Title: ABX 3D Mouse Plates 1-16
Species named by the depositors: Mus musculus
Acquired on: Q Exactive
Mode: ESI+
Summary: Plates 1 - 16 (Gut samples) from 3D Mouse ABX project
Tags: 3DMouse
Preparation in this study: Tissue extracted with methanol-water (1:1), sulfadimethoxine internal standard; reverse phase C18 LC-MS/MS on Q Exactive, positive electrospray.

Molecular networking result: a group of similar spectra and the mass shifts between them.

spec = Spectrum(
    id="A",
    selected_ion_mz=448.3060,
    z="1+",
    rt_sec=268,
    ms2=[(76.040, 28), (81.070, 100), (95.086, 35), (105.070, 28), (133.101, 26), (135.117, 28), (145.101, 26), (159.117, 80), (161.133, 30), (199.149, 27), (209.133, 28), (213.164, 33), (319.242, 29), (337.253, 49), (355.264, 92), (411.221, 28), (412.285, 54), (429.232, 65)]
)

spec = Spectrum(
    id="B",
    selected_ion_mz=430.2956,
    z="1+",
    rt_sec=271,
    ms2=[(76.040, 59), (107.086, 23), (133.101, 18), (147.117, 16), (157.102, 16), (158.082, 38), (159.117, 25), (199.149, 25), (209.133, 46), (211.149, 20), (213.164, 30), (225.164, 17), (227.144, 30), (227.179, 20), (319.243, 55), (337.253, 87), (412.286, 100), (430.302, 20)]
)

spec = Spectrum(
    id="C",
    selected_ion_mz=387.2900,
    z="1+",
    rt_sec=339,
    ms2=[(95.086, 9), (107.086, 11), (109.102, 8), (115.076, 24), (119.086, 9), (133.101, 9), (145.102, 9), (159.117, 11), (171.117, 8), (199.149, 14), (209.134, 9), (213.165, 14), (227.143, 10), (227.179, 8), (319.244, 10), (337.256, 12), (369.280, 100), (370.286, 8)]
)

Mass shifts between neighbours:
B to A: +18.010, +H2O
C to B: +43.006, +CHNO

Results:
B: Fragments: 412.286 C26H38NO3+, 337.253 C24H33O+, 319.243 C24H31+, 209.133 C16H17+, 158.082 C7H12NO3+, 76.040 C2H6NO2+. Putatively glycocholic acid (C26H43NO6, [M+H-2H2O]+): O=C(CCC(C)C1CCC2C3C(O)CC4CC(O)CCC4(C)C3CC(O)C12C)NCC(=O)O. (Steroids and steroid derivatives)
A: Assigned ions: 412.285 C26H38NO3+, 355.264 C24H35O2+, 337.253 C24H33O+, 159.117 C12H15+, 95.086 C7H11+, 81.070 C6H9+. The ion is C26H42NO5+.
C: Main product ions: 369.280 C25H37O2+, 199.149 C15H19+, 115.076 C6H11O2+. C25H42O5, seen as [M+H-2H2O]+; assigned to Cholic Acid, Methyl Ester, COC(=O)CCC(C)C1CCC2C3C(O)CC4CC(O)CCC4(C)C3CC(O)C12C. Class: Steroids and steroid derivatives.
